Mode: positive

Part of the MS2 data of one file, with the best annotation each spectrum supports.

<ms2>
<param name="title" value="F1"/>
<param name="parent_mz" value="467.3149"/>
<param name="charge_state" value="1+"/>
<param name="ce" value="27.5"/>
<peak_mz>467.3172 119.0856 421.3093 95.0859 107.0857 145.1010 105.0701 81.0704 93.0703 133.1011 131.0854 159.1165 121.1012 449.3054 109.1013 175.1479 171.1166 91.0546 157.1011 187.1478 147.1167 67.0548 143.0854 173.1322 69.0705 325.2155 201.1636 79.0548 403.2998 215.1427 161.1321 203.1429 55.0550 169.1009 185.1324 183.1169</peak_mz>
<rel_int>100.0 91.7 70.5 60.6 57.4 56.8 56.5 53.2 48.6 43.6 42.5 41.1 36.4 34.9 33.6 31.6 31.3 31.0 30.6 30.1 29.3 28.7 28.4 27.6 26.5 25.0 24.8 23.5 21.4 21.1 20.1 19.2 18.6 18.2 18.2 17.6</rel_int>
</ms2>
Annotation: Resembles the [M+H-H2O]+ spectrum of Asiatic Acid (CC1CCC2(C(=O)O)CCC3(C)C(=CCC4C5(C)CC(O)C(O)C(C)(CO)C5CCC43C)C2C1C, m/z 471.3469); the precursor differs by -H4. Ion formula C30H43O4+. The formula is firmer than the structure.
Peaks: 55.0550 C4H7+; 67.0548 C5H7+; 69.0705 C5H9+; 79.0548 C6H7+; 81.0704 C6H9+; 91.0546 C7H7+; 93.0703 C7H9+; 95.0859 C7H11+; 105.0701 C8H9+; 107.0857 C8H11+; 109.1013 C8H13+; 119.0856 C9H11+; 121.1012 C9H13+; 131.0854 C10H11+; 133.1011 C10H13+; 143.0854 C11H11+; 145.1010 C11H13+; 147.1167 C11H15+; 157.1011 C12H13+; 159.1165 C12H15+; 161.1321 C12H17+; 169.1009 C13H13+; 171.1166 C13H15+; 173.1322 C13H17+; 175.1479 C13H19+; 183.1169 C14H15+; 185.1324 C14H17+; 187.1478 C14H19+; 201.1636 C15H21+; 215.1427 C15H19O+; 403.2998 C29H39O+ loss of CH2O2 + H2O; 421.3093 C29H41O2+ loss of CH2O2; 449.3054 C30H41O3+ loss of H2O; 467.3172 precursor

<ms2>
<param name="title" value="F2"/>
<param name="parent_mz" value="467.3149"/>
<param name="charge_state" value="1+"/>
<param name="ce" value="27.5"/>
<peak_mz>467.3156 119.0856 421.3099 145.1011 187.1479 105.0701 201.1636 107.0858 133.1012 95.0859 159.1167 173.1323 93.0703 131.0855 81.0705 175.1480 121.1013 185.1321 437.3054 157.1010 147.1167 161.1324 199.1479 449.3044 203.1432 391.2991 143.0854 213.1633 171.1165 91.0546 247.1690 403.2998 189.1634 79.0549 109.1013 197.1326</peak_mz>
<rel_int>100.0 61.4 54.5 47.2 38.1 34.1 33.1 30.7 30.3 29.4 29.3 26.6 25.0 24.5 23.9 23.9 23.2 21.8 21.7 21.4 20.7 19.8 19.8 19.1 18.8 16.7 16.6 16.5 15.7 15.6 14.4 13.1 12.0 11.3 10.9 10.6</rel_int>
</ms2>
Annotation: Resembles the [M+H-H2O]+ spectrum of Asiatic Acid (CC1CCC2(C(=O)O)CCC3(C)C(=CCC4C5(C)CC(O)C(O)C(C)(CO)C5CCC43C)C2C1C, m/z 471.3469); the precursor differs by -H4. That gives C30H43O4+. Treat the relationship as a lead only.
Peaks: 79.0549 C6H7+; 81.0705 C6H9+; 91.0546 C7H7+; 93.0703 C7H9+; 95.0859 C7H11+; 105.0701 C8H9+; 107.0858 C8H11+; 109.1013 C8H13+; 119.0856 C9H11+; 121.1013 C9H13+; 131.0855 C10H11+; 133.1012 C10H13+; 143.0854 C11H11+; 145.1011 C11H13+; 147.1167 C11H15+; 157.1010 C12H13+; 159.1167 C12H15+; 161.1324 C12H17+; 171.1165 C13H15+; 173.1323 C13H17+; 175.1480 C13H19+; 185.1321 C14H17+; 187.1479 C14H19+; 189.1634 C14H21+; 197.1326 C15H17+; 199.1479 C15H19+; 201.1636 C15H21+; 213.1633 C16H21+; 247.1690 C16H23O2+; 403.2998 C29H39O+ loss of CH2O2 + H2O; 421.3099 C29H41O2+ loss of CH2O2; 449.3044 C30H41O3+ loss of H2O; 467.3156 precursor

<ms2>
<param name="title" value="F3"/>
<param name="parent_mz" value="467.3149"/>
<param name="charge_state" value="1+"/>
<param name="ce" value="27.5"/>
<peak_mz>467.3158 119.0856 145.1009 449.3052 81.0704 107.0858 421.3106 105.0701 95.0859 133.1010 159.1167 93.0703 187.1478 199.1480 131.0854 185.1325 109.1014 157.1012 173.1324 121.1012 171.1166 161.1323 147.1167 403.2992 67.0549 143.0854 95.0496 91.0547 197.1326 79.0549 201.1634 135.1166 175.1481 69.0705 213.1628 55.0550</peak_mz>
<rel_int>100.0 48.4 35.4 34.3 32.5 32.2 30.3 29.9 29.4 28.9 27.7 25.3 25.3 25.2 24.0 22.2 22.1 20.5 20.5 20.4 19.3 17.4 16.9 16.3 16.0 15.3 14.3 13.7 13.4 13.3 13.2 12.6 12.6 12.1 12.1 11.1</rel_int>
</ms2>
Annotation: Level 3: related to the [M+H-H2O]+ ion of enoxolone, CC1(C(=O)O)CCC2(C)CCC3(C)C(=CC(=O)C4C5(C)CCC(O)C(C)(C)C5CCC43C)C2C1, with +O -H2 (+13.9793 Da). That gives C30H43O4+. Suggests CH2 oxidized to a carbonyl. The link is tentative.
Peaks: 55.0550 C4H7+; 67.0549 C5H7+; 69.0705 C5H9+; 79.0549 C6H7+; 81.0704 C6H9+; 91.0547 C7H7+; 93.0703 C7H9+; 95.0496 C6H7O+; 95.0859 C7H11+; 105.0701 C8H9+; 107.0858 C8H11+; 109.1014 C8H13+; 119.0856 C9H11+; 121.1012 C9H13+; 131.0854 C10H11+; 133.1010 C10H13+; 135.1166 C10H15+; 143.0854 C11H11+; 145.1009 C11H13+; 147.1167 C11H15+; 157.1012 C12H13+; 159.1167 C12H15+; 161.1323 C12H17+; 171.1166 C13H15+; 173.1324 C13H17+; 175.1481 C13H19+; 185.1325 C14H17+; 187.1478 C14H19+; 199.1480 C15H19+; 201.1634 C15H21+; 421.3106 C29H41O2+ loss of CH2O2; 449.3052 C30H41O3+ loss of H2O; 467.3158 precursor

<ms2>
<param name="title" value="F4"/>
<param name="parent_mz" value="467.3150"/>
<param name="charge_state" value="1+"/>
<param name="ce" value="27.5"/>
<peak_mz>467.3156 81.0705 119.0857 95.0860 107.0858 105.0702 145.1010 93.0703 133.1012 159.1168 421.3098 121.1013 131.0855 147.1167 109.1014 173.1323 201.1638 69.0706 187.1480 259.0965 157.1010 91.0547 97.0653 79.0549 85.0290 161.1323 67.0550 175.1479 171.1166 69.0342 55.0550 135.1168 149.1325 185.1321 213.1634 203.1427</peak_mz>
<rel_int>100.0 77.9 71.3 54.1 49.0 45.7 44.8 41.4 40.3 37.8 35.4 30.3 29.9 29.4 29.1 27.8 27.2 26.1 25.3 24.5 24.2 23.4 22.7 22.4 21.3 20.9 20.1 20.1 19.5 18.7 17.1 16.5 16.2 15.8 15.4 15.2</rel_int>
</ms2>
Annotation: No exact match. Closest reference: enoxolone, CC1(C(=O)O)CCC2(C)CCC3(C)C(=CC(=O)C4C5(C)CCC(O)C(C)(C)C5CCC43C)C2C1 ([M+H-H2O]+ 453.3363), shifted by +13.9793 (+O -H2). That gives C30H43O4+. Suggests CH2 oxidized to a carbonyl. The scaffold is a hypothesis.
Peaks: 55.0550 C4H7+; 67.0550 C5H7+; 69.0342 C4H5O+; 69.0706 C5H9+; 79.0549 C6H7+; 81.0705 C6H9+; 91.0547 C7H7+; 93.0703 C7H9+; 95.0860 C7H11+; 97.0653 C6H9O+; 105.0702 C8H9+; 107.0858 C8H11+; 109.1014 C8H13+; 119.0857 C9H11+; 121.1013 C9H13+; 131.0855 C10H11+; 133.1012 C10H13+; 135.1168 C10H15+; 145.1010 C11H13+; 147.1167 C11H15+; 149.1325 C11H17+; 157.1010 C12H13+; 159.1168 C12H15+; 161.1323 C12H17+; 171.1166 C13H15+; 173.1323 C13H17+; 175.1479 C13H19+; 185.1321 C14H17+; 187.1480 C14H19+; 201.1638 C15H21+; 203.1427 C14H19O+; 421.3098 C29H41O2+ loss of CH2O2; 467.3156 precursor

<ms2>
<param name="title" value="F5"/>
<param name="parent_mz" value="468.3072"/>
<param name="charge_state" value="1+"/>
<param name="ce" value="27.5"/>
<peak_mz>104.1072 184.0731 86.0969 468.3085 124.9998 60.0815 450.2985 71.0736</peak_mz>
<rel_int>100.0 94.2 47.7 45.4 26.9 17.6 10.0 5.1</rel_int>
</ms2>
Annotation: lysophosphatidylcholine; LPC 14:0; C22H46NO7P; [M+H]+. Branching and the place of the chain on the backbone are not determined.
Peaks: 60.0815 C3H10N+; 86.0969 C5H12N+; 104.1072 C5H14NO+; 124.9998 C2H6O4P+; 184.0731 C5H15NO4P+; 450.2985 C22H45NO6P+ loss of H2O; 468.3085 precursor

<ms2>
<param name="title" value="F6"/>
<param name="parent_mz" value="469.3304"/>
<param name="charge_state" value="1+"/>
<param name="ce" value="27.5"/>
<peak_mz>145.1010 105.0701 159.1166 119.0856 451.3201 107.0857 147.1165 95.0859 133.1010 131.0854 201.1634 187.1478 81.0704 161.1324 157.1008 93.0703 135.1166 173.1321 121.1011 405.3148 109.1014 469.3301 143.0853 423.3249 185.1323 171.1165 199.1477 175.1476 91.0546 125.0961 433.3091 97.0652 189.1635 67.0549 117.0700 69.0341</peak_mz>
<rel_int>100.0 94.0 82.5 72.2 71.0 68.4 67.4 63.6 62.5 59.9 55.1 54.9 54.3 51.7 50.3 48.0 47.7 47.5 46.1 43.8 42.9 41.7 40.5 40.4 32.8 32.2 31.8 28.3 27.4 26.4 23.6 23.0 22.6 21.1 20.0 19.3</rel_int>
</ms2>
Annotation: Ion C30H45O4+, likely [M+H]+ of C30H44O4; structure open.
Peaks: 67.0549 C5H7+; 69.0341 C4H5O+; 81.0704 C6H9+; 91.0546 C7H7+; 93.0703 C7H9+; 95.0859 C7H11+; 97.0652 C6H9O+; 105.0701 C8H9+; 107.0857 C8H11+; 109.1014 C8H13+; 117.0700 C9H9+; 119.0856 C9H11+; 121.1011 C9H13+; 125.0961 C8H13O+; 131.0854 C10H11+; 133.1010 C10H13+; 135.1166 C10H15+; 143.0853 C11H11+; 145.1010 C11H13+; 147.1165 C11H15+; 157.1008 C12H13+; 159.1166 C12H15+; 161.1324 C12H17+; 171.1165 C13H15+; 173.1321 C13H17+; 175.1476 C13H19+; 185.1323 C14H17+; 187.1478 C14H19+; 189.1635 C14H21+; 199.1477 C15H19+; 201.1634 C15H21+; 405.3148 C29H41O+ loss of CH2O2 + H2O; 423.3249 C29H43O2+ loss of CH2O2; 433.3091 C30H41O2+ loss of 2 H2O; 451.3201 C30H43O3+ loss of H2O; 469.3301 precursor
Candidates for C30H44O4 [M+H]+, with the chance of each: 8% CC1(C(=O)O)CCC2(C)CCC3(C)C(=C2C1)CC(=O)C1C2(C)CCC(=O)C(C)(C)C2CCC13C; 3% CC1(C)CCC23CCC4(C)C(CCC5C6(C)CC(=O)C(=O)C(C)(C)C6CCC54C)C2C1OC3=O; 89% not listed

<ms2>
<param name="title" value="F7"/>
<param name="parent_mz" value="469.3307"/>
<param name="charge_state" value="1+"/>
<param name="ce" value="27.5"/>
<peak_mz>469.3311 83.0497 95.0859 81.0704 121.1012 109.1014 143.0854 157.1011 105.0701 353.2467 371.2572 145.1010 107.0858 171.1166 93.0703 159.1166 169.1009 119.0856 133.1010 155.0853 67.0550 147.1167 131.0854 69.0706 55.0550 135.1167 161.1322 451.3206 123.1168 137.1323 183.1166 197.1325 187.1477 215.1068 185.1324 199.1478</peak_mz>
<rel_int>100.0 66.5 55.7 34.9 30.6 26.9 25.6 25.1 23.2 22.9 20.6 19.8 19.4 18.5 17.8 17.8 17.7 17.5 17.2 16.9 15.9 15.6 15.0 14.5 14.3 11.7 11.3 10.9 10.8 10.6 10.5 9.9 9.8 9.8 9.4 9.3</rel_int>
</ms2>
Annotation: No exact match. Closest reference: Alisol F 24-acetate, CC(=O)OC(C1CC(C)C2=C3CC(O)C4C5(C)CCC(=O)C(C)(C)C5CCC4(C)C3(C)CC2O1)C(C)(C)O ([M+H-H2O]+ 513.3575), shifted by -44.0262 (-C2H4O). That gives C30H45O4+. The scaffold is a hypothesis.
Peaks: 55.0550 C4H7+; 67.0550 C5H7+; 69.0706 C5H9+; 81.0704 C6H9+; 83.0497 C5H7O+; 93.0703 C7H9+; 95.0859 C7H11+; 105.0701 C8H9+; 107.0858 C8H11+; 109.1014 C8H13+; 119.0856 C9H11+; 121.1012 C9H13+; 123.1168 C9H15+; 131.0854 C10H11+; 133.1010 C10H13+; 135.1167 C10H15+; 143.0854 C11H11+; 145.1010 C11H13+; 147.1167 C11H15+; 157.1011 C12H13+; 159.1166 C12H15+; 161.1322 C12H17+; 169.1009 C13H13+; 171.1166 C13H15+; 183.1166 C14H15+; 185.1324 C14H17+; 187.1477 C14H19+; 197.1325 C15H17+; 199.1478 C15H19+; 469.3311 precursor

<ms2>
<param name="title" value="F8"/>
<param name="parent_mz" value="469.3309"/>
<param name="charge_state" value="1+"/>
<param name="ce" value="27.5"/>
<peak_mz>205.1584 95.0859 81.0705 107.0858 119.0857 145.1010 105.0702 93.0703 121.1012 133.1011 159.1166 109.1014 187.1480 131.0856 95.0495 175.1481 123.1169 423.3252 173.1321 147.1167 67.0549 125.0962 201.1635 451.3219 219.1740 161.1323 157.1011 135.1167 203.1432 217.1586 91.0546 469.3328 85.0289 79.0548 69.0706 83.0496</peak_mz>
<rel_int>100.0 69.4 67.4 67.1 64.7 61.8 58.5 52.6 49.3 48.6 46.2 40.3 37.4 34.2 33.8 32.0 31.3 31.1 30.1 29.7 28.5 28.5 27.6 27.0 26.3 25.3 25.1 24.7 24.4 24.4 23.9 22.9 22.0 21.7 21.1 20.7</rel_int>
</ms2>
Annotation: Ion C30H45O4+, likely [M+H]+ of C30H44O4; structure open. Likely class: Prenol lipids.
Peaks: 67.0549 C5H7+; 69.0706 C5H9+; 79.0548 C6H7+; 81.0705 C6H9+; 83.0496 C5H7O+; 85.0289 C4H5O2+; 91.0546 C7H7+; 93.0703 C7H9+; 95.0495 C6H7O+; 95.0859 C7H11+; 105.0702 C8H9+; 107.0858 C8H11+; 109.1014 C8H13+; 119.0857 C9H11+; 121.1012 C9H13+; 123.1169 C9H15+; 125.0962 C8H13O+; 131.0856 C10H11+; 133.1011 C10H13+; 135.1167 C10H15+; 145.1010 C11H13+; 147.1167 C11H15+; 157.1011 C12H13+; 159.1166 C12H15+; 161.1323 C12H17+; 173.1321 C13H17+; 175.1481 C13H19+; 187.1480 C14H19+; 201.1635 C15H21+; 203.1432 C14H19O+; 205.1584 C14H21O+; 217.1586 C15H21O+; 219.1740 C15H23O+; 423.3252 C29H43O2+ loss of CH2O2; 451.3219 C30H43O3+ loss of H2O; 469.3328 precursor
Candidates for C30H44O4 [M+H]+, with the chance of each: 8% CC1(C(=O)O)CCC2(C)CCC3(C)C(=C2C1)CC(=O)C1C2(C)CCC(=O)C(C)(C)C2CCC13C; 3% CC1(C)CCC23CCC4(C)C(CCC5C6(C)CC(=O)C(=O)C(C)(C)C6CCC54C)C2C1OC3=O; 89% not listed

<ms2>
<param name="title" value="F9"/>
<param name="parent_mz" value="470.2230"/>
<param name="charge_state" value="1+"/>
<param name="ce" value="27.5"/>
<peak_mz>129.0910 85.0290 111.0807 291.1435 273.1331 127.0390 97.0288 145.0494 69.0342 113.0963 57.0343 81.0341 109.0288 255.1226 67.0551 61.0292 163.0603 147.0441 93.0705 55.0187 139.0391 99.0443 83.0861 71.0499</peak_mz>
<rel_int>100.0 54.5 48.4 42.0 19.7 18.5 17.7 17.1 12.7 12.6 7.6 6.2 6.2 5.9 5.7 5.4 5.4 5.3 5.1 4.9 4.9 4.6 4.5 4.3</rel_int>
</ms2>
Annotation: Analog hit: Orcinol gentiobioside | Cc1cc(O)cc(OC2OC(COC3OC(CO)C(O)C(O)C3O)C(O)C(O)C2O)c1 | [M+NH4]+ | delta +4.0313 | +H4. Ion C19H36NO12+, neutral C19H32O12. Treat the relationship as a lead only.
Peaks: 57.0343 C3H5O+; 61.0292 C2H5O2+; 69.0342 C4H5O+; 81.0341 C5H5O+; 85.0290 C4H5O2+; 97.0288 C5H5O2+; 109.0288 C6H5O2+; 111.0807 C7H11O+; 127.0390 C6H7O3+; 129.0910 C7H13O2+; 145.0494 C6H9O4+; 163.0603 C6H11O5+; 255.1226 C13H19O5+; 291.1435 C13H23O7+

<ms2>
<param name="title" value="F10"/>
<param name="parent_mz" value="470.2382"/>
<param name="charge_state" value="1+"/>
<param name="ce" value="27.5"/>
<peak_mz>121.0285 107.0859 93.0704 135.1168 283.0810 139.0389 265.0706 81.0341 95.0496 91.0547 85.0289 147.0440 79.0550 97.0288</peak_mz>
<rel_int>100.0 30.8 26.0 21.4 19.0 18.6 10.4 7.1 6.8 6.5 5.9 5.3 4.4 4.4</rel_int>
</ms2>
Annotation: Ion C23H36NO9+, likely [M+NH4]+ of C23H32O9; structure open.
Peaks: 79.0550 C6H7+; 81.0341 C5H5O+; 85.0289 C4H5O2+; 91.0547 C7H7+; 93.0704 C7H9+; 95.0496 C6H7O+; 97.0288 C5H5O2+; 107.0859 C8H11+; 121.0285 C7H5O2+; 135.1168 C10H15+; 139.0389 C7H7O3+; 147.0440 C9H7O2+; 265.0706 C13H13O6+; 283.0810 C13H15O7+

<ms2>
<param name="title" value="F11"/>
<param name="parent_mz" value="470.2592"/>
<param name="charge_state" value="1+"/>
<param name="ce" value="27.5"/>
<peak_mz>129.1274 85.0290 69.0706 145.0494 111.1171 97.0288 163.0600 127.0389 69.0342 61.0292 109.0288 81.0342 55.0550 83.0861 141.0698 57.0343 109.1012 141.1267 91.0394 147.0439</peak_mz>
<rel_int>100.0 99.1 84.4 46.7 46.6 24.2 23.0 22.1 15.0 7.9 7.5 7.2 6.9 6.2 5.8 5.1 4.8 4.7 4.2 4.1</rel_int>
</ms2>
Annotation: Ion C20H40NO11+, likely [M+NH4]+ of C20H36O11; structure open.
Peaks: 55.0550 C4H7+; 57.0343 C3H5O+; 61.0292 C2H5O2+; 69.0342 C4H5O+; 69.0706 C5H9+; 81.0342 C5H5O+; 83.0861 C6H11+; 85.0290 C4H5O2+; 91.0394 C3H7O3+; 97.0288 C5H5O2+; 109.0288 C6H5O2+; 109.1012 C8H13+; 111.1171 C8H15+; 127.0389 C6H7O3+; 129.1274 C8H17O+; 141.0698 C11H9+; 141.1267 C9H17O+; 145.0494 C6H9O4+; 147.0439 C9H7O2+; 163.0600 C6H11O5+

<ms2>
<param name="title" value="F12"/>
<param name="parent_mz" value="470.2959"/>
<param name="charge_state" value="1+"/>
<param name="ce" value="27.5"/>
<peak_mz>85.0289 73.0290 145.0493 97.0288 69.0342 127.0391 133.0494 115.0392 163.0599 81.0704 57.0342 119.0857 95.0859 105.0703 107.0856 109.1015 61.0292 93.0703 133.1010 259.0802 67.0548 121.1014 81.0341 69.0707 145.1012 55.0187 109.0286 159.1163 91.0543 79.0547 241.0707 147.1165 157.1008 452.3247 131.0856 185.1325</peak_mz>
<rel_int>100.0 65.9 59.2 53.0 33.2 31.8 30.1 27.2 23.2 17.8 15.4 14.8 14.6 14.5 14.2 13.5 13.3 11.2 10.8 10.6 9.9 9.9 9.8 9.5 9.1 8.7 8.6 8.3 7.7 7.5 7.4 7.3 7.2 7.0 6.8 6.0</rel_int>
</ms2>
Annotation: Ion C21H44NO10+, likely [M+NH4]+ of C21H40O10; structure open. Likely class: Fatty Acyls.
Peaks: 55.0187 C3H3O+; 57.0342 C3H5O+; 61.0292 C2H5O2+; 67.0548 C5H7+; 69.0342 C4H5O+; 69.0707 C5H9+; 73.0290 C3H5O2+; 79.0547 C6H7+; 81.0341 C5H5O+; 81.0704 C6H9+; 85.0289 C4H5O2+; 91.0543 C7H7+; 93.0703 C7H9+; 95.0859 C7H11+; 97.0288 C5H5O2+; 105.0703 C8H9+; 107.0856 C8H11+; 109.0286 C6H5O2+; 109.1015 C8H13+; 115.0392 C5H7O3+; 119.0857 C9H11+; 121.1014 C9H13+; 127.0391 C6H7O3+; 131.0856 C10H11+; 133.0494 C5H9O4+; 133.1010 C10H13+; 145.0493 C6H9O4+; 145.1012 C11H13+; 147.1165 C11H15+; 157.1008 C12H13+; 159.1163 C12H15+; 163.0599 C6H11O5+; 185.1325 C14H17+; 241.0707 C11H13O6+
Candidates for C21H40O10 [M+NH4]+, with the chance of each: 15% CCCCCCCCCCOC1OC(COC2OCC(O)C(O)C2O)C(O)C(O)C1O (in silico); 85% not listed
